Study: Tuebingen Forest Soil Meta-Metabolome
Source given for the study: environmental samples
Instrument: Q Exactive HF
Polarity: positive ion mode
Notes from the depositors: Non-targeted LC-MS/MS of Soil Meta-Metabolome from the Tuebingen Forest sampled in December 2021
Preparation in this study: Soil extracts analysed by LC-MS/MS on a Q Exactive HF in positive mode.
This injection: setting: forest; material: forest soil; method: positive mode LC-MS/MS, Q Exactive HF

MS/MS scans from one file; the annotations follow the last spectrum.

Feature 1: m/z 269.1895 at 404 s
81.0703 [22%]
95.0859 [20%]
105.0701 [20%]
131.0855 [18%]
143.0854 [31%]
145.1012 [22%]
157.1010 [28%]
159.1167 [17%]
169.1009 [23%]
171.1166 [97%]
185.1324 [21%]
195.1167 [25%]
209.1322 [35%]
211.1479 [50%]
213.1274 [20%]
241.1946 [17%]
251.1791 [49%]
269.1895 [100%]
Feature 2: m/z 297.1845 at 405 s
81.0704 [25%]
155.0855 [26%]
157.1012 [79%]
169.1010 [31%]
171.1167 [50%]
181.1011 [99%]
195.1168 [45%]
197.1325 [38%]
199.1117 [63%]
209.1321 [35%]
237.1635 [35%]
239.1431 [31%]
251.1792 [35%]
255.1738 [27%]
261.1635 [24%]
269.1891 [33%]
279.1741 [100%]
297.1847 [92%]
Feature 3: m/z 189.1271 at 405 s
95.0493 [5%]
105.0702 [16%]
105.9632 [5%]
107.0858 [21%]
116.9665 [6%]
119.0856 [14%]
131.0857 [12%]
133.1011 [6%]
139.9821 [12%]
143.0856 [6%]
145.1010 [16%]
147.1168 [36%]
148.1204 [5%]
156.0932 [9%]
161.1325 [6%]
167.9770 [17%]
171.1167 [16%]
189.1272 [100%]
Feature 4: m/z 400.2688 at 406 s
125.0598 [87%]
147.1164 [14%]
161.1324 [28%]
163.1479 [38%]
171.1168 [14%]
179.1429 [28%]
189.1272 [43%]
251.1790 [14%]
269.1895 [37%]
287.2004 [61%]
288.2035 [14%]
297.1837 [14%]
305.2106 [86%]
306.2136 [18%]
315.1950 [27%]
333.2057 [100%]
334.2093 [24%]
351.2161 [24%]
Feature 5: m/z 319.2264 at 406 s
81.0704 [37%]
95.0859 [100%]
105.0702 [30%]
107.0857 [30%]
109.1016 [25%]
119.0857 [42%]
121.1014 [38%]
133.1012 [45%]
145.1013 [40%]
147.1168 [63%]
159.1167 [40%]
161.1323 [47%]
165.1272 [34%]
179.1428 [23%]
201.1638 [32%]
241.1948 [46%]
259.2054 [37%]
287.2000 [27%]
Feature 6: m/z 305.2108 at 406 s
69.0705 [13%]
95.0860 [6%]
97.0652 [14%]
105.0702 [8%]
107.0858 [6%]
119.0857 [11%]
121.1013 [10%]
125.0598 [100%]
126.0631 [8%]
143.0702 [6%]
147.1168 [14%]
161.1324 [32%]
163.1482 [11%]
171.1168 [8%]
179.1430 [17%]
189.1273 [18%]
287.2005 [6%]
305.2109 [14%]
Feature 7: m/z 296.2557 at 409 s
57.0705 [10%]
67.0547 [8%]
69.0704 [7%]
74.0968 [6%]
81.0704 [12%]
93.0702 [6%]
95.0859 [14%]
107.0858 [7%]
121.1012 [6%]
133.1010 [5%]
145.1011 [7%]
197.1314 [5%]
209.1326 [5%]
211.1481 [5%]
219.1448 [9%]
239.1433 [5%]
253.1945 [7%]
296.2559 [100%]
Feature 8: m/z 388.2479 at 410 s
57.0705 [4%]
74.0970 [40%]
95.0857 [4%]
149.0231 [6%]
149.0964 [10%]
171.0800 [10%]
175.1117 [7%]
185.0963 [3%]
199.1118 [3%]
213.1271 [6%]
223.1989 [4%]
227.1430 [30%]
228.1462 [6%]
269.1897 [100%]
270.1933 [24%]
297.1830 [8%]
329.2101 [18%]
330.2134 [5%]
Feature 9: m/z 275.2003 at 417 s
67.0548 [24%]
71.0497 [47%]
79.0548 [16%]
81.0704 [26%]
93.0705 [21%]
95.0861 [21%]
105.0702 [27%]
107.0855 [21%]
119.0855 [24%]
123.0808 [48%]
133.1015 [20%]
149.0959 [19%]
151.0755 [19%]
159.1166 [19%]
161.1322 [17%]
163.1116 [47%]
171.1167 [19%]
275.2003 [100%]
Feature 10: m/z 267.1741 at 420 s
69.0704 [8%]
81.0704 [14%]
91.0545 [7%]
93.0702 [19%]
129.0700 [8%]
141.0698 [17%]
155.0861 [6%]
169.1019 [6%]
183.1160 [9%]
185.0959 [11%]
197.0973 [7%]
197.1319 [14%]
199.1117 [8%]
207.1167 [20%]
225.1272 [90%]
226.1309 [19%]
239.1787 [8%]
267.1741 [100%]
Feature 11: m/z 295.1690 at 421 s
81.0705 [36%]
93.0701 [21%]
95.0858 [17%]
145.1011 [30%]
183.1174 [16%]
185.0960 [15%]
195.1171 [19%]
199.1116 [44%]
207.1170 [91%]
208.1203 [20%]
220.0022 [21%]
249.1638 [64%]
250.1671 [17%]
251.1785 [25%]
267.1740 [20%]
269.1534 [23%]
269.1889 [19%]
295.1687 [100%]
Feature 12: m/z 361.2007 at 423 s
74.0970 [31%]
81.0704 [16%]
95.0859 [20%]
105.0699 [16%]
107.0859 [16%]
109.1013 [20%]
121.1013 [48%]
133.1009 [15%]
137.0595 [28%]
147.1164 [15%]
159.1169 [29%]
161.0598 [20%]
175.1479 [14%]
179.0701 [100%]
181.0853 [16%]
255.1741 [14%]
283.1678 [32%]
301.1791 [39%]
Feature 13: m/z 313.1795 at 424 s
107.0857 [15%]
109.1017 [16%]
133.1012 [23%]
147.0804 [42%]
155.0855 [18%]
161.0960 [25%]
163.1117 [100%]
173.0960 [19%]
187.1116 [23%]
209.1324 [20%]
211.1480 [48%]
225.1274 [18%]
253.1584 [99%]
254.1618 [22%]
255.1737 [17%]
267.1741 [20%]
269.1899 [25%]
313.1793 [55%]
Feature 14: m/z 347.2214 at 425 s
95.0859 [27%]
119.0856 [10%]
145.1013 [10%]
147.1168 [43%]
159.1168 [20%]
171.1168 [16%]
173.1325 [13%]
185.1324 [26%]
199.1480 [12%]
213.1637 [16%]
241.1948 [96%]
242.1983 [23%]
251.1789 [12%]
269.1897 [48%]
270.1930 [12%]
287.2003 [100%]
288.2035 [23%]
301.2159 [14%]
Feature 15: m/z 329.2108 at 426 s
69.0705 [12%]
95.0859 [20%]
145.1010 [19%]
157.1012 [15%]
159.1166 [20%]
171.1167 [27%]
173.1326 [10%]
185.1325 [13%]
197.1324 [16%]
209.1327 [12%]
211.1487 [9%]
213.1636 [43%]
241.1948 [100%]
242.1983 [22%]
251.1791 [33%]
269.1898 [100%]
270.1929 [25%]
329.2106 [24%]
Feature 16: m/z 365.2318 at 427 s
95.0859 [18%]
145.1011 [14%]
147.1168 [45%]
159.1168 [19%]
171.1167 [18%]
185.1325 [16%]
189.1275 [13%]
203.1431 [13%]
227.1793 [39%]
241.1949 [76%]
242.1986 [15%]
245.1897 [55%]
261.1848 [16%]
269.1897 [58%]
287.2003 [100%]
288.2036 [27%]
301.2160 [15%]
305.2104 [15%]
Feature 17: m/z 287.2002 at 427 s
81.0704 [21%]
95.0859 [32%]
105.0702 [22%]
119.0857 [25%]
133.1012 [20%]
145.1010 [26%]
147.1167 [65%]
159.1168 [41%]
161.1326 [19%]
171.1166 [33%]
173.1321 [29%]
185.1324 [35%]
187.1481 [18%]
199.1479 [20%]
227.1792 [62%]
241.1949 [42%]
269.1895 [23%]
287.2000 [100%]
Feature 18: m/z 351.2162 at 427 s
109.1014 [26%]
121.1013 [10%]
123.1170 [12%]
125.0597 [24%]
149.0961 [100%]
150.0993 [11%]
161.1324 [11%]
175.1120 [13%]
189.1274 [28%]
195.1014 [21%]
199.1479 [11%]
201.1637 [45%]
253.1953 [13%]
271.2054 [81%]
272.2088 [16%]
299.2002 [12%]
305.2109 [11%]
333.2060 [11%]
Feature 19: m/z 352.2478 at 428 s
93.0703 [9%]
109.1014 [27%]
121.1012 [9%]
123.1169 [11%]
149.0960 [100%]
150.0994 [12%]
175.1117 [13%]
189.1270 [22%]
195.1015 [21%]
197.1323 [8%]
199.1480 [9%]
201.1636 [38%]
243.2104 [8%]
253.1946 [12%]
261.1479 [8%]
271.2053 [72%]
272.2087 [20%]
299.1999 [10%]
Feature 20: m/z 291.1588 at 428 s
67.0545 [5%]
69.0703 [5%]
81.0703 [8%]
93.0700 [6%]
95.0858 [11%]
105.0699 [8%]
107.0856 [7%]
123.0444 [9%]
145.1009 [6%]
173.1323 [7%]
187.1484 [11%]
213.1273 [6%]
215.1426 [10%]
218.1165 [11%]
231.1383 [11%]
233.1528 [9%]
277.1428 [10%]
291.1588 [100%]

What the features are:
1 (269.1895): Ion formula C19H25O+; adduct and structure open. Estimated probability 1.00. Co-elutes with 2, which gives this ion as a fragment: possibly formed in the source.
Fragment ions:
m/z 269.1895 precursor
m/z 251.1791 C19H23+ loss of H2O
m/z 241.1946 C18H25+ loss of CO
m/z 213.1274 C15H17O+ loss of C4H8
m/z 211.1479 C16H19+ loss of C3H6O
m/z 209.1322 C16H17+ loss of C3H8O
m/z 195.1167 C15H15+ loss of C4H10O
m/z 185.1324 C14H17+ loss of C5H8O
m/z 171.1166 C13H15+ loss of C6H10O
m/z 169.1009 C13H13+
m/z 159.1167 C12H15+
m/z 157.1010 C12H13+
m/z 145.1012 C11H13+
m/z 143.0854 C11H11+
m/z 131.0855 C10H11+
m/z 105.0701 C8H9+
m/z 95.0859 C7H11+
m/z 81.0703 C6H9+
2 (297.1845): Ion formula C20H25O2+; adduct and structure open.
Fragment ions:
m/z 297.1847 precursor
m/z 279.1741 C20H23O+ loss of H2O
m/z 261.1635 C20H21+ loss of 2 H2O
m/z 255.1738 C18H23O+ loss of C2H2O
m/z 251.1792 C19H23+ loss of CH2O2
m/z 239.1431 C17H19O+ loss of C3H6O
m/z 237.1635 C18H21+ loss of C2H4O2
m/z 209.1321 C16H17+ loss of C4H8O2
m/z 199.1117 C14H15O+ loss of C6H10O
m/z 197.1325 C15H17+
m/z 195.1168 C15H15+
m/z 181.1011 C14H13+
m/z 171.1167 C13H15+
m/z 169.1010 C13H13+
m/z 157.1012 C12H13+
m/z 155.0855 C12H11+
m/z 81.0704 C6H9+
3 (189.1271): Ion formula C13H17O+; adduct and structure open. Estimated probability 0.93. Co-elutes with 4, which gives this ion as a fragment: possibly formed in the source.
Fragment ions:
m/z 189.1272 precursor
m/z 171.1167 C13H15+ loss of H2O
m/z 161.1325 C12H17+ loss of CO
m/z 156.0932 C12H12+•
m/z 147.1168 C11H15+ loss of C2H2O
m/z 145.1010 C11H13+ loss of C2H4O
m/z 143.0856 C11H11+ loss of C2H6O
m/z 131.0857 C10H11+ loss of C3H6O
m/z 119.0856 C9H11+ loss of C4H6O
m/z 107.0858 C8H11+ loss of C5H6O
m/z 105.0702 C8H9+ loss of C5H8O
m/z 95.0493 C6H7O+ loss of C7H10
4 (400.2688): Ion C21H38NO6+, likely [M+NH4]+ of C21H34O6; structure open.
Fragment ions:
m/z 351.2161 C20H31O5+ loss of CH7NO
m/z 333.2057 C20H29O4+ loss of CH9NO2
m/z 315.1950 C20H27O3+ loss of CH11NO3
m/z 305.2106 C19H29O3+ loss of C2H9NO3
m/z 287.2004 C19H27O2+
m/z 269.1895 C19H25O+
m/z 251.1790 C19H23+
m/z 189.1272 C13H17O+
m/z 179.1429 C12H19O+
m/z 171.1168 C13H15+
m/z 163.1479 C12H19+
m/z 161.1324 C12H17+
m/z 147.1164 C11H15+
m/z 125.0598 C7H9O2+
5 (319.2264): Ion C20H31O3+, likely [M+H]+ of C20H30O3; structure open. Estimated probability 0.84.
Fragment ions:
m/z 287.2000 C19H27O2+ loss of CH4O
m/z 259.2054 C18H27O+ loss of C2H4O2
m/z 241.1948 C18H25+ loss of C2H6O3
m/z 201.1638 C15H21+
m/z 179.1428 C12H19O+
m/z 165.1272 C11H17O+
m/z 161.1323 C12H17+
m/z 159.1167 C12H15+
m/z 147.1168 C11H15+
m/z 145.1013 C11H13+
m/z 119.0857 C9H11+
m/z 109.1016 C8H13+
m/z 107.0857 C8H11+
m/z 105.0702 C8H9+
m/z 95.0859 C7H11+
m/z 81.0704 C6H9+
6 (305.2108): Ion formula C19H29O3+; adduct and structure open. Co-elutes with 4, which gives this ion as a fragment: possibly formed in the source.
Fragment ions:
m/z 305.2109 precursor
m/z 287.2005 C19H27O2+ loss of H2O
m/z 189.1273 C13H17O+
m/z 179.1430 C12H19O+
m/z 171.1168 C13H15+
m/z 163.1482 C12H19+
m/z 161.1324 C12H17+
m/z 147.1168 C11H15+
m/z 143.0702 C7H11O3+
m/z 125.0598 C7H9O2+
m/z 119.0857 C9H11+
m/z 107.0858 C8H11+
m/z 105.0702 C8H9+
m/z 97.0652 C6H9O+
m/z 95.0860 C7H11+
m/z 69.0705 C5H9+
7 (296.2557): Ion formula C16H35NNaO2+; adduct and structure open. This ion alone may not settle the call.
Fragment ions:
m/z 296.2559 precursor
m/z 107.0858 C8H11+
m/z 95.0859 C7H11+
m/z 93.0702 C7H9+
m/z 81.0704 C6H9+
m/z 74.0968 C4H12N+
m/z 69.0704 C5H9+
m/z 67.0547 C5H7+
m/z 57.0705 C4H9+
8 (388.2479): Ion formula C23H34NO4+; adduct and structure open.
Fragment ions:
m/z 269.1897 C19H25O+
m/z 227.1430 C16H19O+
m/z 213.1271 C15H17O+
m/z 175.1117 C12H15O+
m/z 171.0800 C12H11O+
m/z 149.0964 C10H13O+
m/z 149.0231 C8H5O3+
m/z 95.0857 C7H11+
m/z 57.0705 C4H9+
9 (275.2003): Ion formula C18H27O2+; adduct and structure open. Estimated probability 1.00.
Fragment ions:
m/z 275.2003 precursor
m/z 171.1167 C13H15+
m/z 163.1116 C11H15O+
m/z 161.1322 C12H17+
m/z 159.1166 C12H15+
m/z 151.0755 C9H11O2+
m/z 149.0959 C10H13O+
m/z 123.0808 C8H11O+
m/z 119.0855 C9H11+
m/z 107.0855 C8H11+
m/z 105.0702 C8H9+
m/z 95.0861 C7H11+
m/z 93.0705 C7H9+
m/z 81.0704 C6H9+
m/z 79.0548 C6H7+
m/z 71.0497 C4H7O+
m/z 67.0548 C5H7+
10 (267.1741): Ion formula C19H23O+; adduct and structure open. May be an in-source fragment of 11.
Fragment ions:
m/z 267.1741 precursor
m/z 239.1787 C18H23+ loss of CO
m/z 225.1272 C16H17O+ loss of C3H6
m/z 207.1167 C16H15+ loss of C3H8O
m/z 199.1117 C14H15O+ loss of C5H8
m/z 197.1319 C15H17+ loss of C4H6O
m/z 197.0973 C14H13O+ loss of C5H10
m/z 185.0959 C13H13O+ loss of C6H10
m/z 169.1019 C13H13+ loss of C6H10O
m/z 155.0861 C12H11+
m/z 141.0698 C11H9+
m/z 129.0700 C10H9+
m/z 93.0702 C7H9+
m/z 91.0545 C7H7+
m/z 81.0704 C6H9+
m/z 69.0704 C5H9+
11 (295.1690): Ion formula C20H23O2+; adduct and structure open. Estimated probability 0.99.
Fragment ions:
m/z 295.1687 precursor
m/z 269.1534 C18H21O2+ loss of C2H2
m/z 267.1740 C19H23O+ loss of CO
m/z 249.1638 C19H21+ loss of CH2O2
m/z 207.1170 C16H15+ loss of C4H8O2
m/z 199.1116 C14H15O+ loss of C6H8O
m/z 195.1171 C15H15+
m/z 185.0960 C13H13O+
m/z 183.1174 C14H15+
m/z 145.1011 C11H13+
m/z 95.0858 C7H11+
m/z 93.0701 C7H9+
m/z 81.0705 C6H9+
12 (361.2007): Ion C21H29O5+, likely [M+H]+ of C21H28O5; structure open. Estimated probability 0.96.
Fragment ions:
m/z 255.1741 C18H23O+
m/z 181.0853 C10H13O3+
m/z 179.0701 C10H11O3+
m/z 175.1479 C13H19+
m/z 161.0598 C10H9O2+
m/z 159.1169 C12H15+
m/z 147.1164 C11H15+
m/z 137.0595 C8H9O2+
m/z 109.1013 C8H13+
m/z 107.0859 C8H11+
m/z 105.0699 C8H9+
m/z 95.0859 C7H11+
m/z 81.0704 C6H9+
13 (313.1795): Ion formula C20H25O3+; adduct and structure open.
Fragment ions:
m/z 313.1793 precursor
m/z 269.1899 C19H25O+ loss of CO2
m/z 267.1741 C19H23O+ loss of CH2O2
m/z 255.1737 C18H23O+ loss of C2H2O2
m/z 253.1584 C18H21O+ loss of C2H4O2
m/z 225.1274 C16H17O+ loss of C4H8O2
m/z 211.1480 C16H19+
m/z 209.1324 C16H17+
m/z 187.1116 C13H15O+
m/z 173.0960 C12H13O+
m/z 163.1117 C11H15O+
m/z 161.0960 C11H13O+
m/z 155.0855 C12H11+
m/z 147.0804 C10H11O+
m/z 109.1017 C8H13+
m/z 107.0857 C8H11+
14 (347.2214): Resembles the [M+H]+ spectrum of Gibberellin A12 (C=C1CC23CC1CCC2C1(C)CCCC(C)(C(=O)O)C1C3C(=O)O, m/z 333.2060); the precursor differs by +CH2. Likely C21H30O4, observed as [M+H]+. Probably one more CH2 (methylated form or homolog); the site is not known. The link is tentative.
Fragment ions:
m/z 301.2159 C20H29O2+ loss of CH2O2
m/z 287.2003 C19H27O2+ loss of C2H4O2
m/z 269.1897 C19H25O+ loss of C2H6O3
m/z 241.1948 C18H25+
m/z 213.1637 C16H21+
m/z 199.1480 C15H19+
m/z 185.1324 C14H17+
m/z 173.1325 C13H17+
m/z 171.1168 C13H15+
m/z 159.1168 C12H15+
m/z 147.1168 C11H15+
m/z 145.1013 C11H13+
m/z 119.0856 C9H11+
m/z 95.0859 C7H11+
15 (329.2108): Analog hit: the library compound | COC(=O)C1(C)CCCC2(C)C3CCC4CC3(CCC12)CC4C(=O)O | [M+H-H2O]+ | delta -2.0157 | -H2. Ion formula C21H29O3+. The link is tentative.
Fragment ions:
m/z 329.2106 precursor
m/z 269.1898 C19H25O+ loss of C2H4O2
m/z 251.1791 C19H23+ loss of C2H6O3
m/z 241.1948 C18H25+ loss of C3H4O3
m/z 213.1636 C16H21+
m/z 211.1487 C16H19+
m/z 209.1327 C16H17+
m/z 197.1324 C15H17+
m/z 185.1325 C14H17+
m/z 173.1326 C13H17+
m/z 171.1167 C13H15+
m/z 159.1166 C12H15+
m/z 157.1012 C12H13+
m/z 145.1010 C11H13+
m/z 95.0859 C7H11+
16 (365.2318): Ion formula C21H33O5+; adduct and structure open. Estimated probability 1.00.
Fragment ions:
m/z 301.2160 C20H29O2+ loss of CH2O2 + H2O
m/z 287.2003 C19H27O2+ loss of C2H6O3
m/z 269.1897 C19H25O+ loss of C2H8O4
m/z 261.1848 C17H25O2+
m/z 245.1897 C17H25O+
m/z 241.1949 C18H25+
m/z 227.1793 C17H23+
m/z 203.1431 C14H19O+
m/z 189.1275 C13H17O+
m/z 185.1325 C14H17+
m/z 171.1167 C13H15+
m/z 159.1168 C12H15+
m/z 147.1168 C11H15+
m/z 145.1011 C11H13+
m/z 95.0859 C7H11+
17 (287.2002): Ion formula C19H27O2+; adduct and structure open. Co-elutes with 14, which gives this ion as a fragment: possibly formed in the source.
Fragment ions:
m/z 287.2000 precursor
m/z 269.1895 C19H25O+ loss of H2O
m/z 241.1949 C18H25+ loss of CH2O2
m/z 227.1792 C17H23+ loss of C2H4O2
m/z 199.1479 C15H19+ loss of C4H8O2
m/z 187.1481 C14H19+
m/z 185.1324 C14H17+
m/z 173.1321 C13H17+
m/z 171.1166 C13H15+
m/z 161.1326 C12H17+
m/z 159.1168 C12H15+
m/z 147.1167 C11H15+
m/z 145.1010 C11H13+
m/z 119.0857 C9H11+
m/z 105.0702 C8H9+
m/z 95.0859 C7H11+
m/z 81.0704 C6H9+
18 (351.2162): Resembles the [M+H-H2O]+ spectrum of 7-hydroxy-1,4a-dimethyl-9-oxo-7-propan-2-yl-2,3,4,4b,5,6,10,10a-octahydrophenanthrene-1-carboxylic acid (CC(C)C1(O)C=C2C(=O)CC3C(C)(C(=O)O)CCCC3(C)C2CC1, m/z 317.2111); the precursor differs by +H2O2. That gives C20H31O5+. The formula is firmer than the structure.
Fragment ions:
m/z 333.2060 C20H29O4+ loss of H2O
m/z 305.2109 C19H29O3+ loss of CH2O2
m/z 271.2054 C19H27O+ loss of CH4O4
m/z 253.1953 C19H25+ loss of CH6O5
m/z 199.1479 C15H19+
m/z 195.1014 C11H15O3+
m/z 189.1274 C13H17O+
m/z 175.1120 C12H15O+
m/z 161.1324 C12H17+
m/z 149.0961 C10H13O+
m/z 123.1170 C9H15+
m/z 109.1014 C8H13+
19 (352.2478): Ion C20H34NO4+, likely [M+NH4]+ of C20H30O4; structure open. Class: Prenol lipids. Estimated probability 0.98.
Fragment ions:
m/z 299.1999 C20H27O2+ loss of 2 H2O + NH3
m/z 271.2053 C19H27O+ loss of CH7NO3
m/z 253.1946 C19H25+ loss of CH9NO4
m/z 243.2104 C18H27+
m/z 201.1636 C15H21+
m/z 195.1015 C11H15O3+
m/z 189.1270 C13H17O+
m/z 175.1117 C12H15O+
m/z 149.0960 C10H13O+
m/z 123.1169 C9H15+
m/z 109.1014 C8H13+
m/z 93.0703 C7H9+
20 (291.1588): Ion formula C17H23O4+; adduct and structure open.
Fragment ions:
m/z 291.1588 precursor
m/z 277.1428 C16H21O4+ loss of CH2
m/z 231.1383 C15H19O2+ loss of C2H4O2
m/z 215.1426 C15H19O+ loss of C2H4O3
m/z 213.1273 C15H17O+ loss of C2H6O3
m/z 187.1484 C14H19+
m/z 173.1323 C13H17+
m/z 145.1009 C11H13+
m/z 123.0444 C7H7O2+
m/z 107.0856 C8H11+
m/z 105.0699 C8H9+
m/z 95.0858 C7H11+
m/z 93.0700 C7H9+
m/z 81.0703 C6H9+
m/z 69.0703 C5H9+
m/z 67.0545 C5H7+
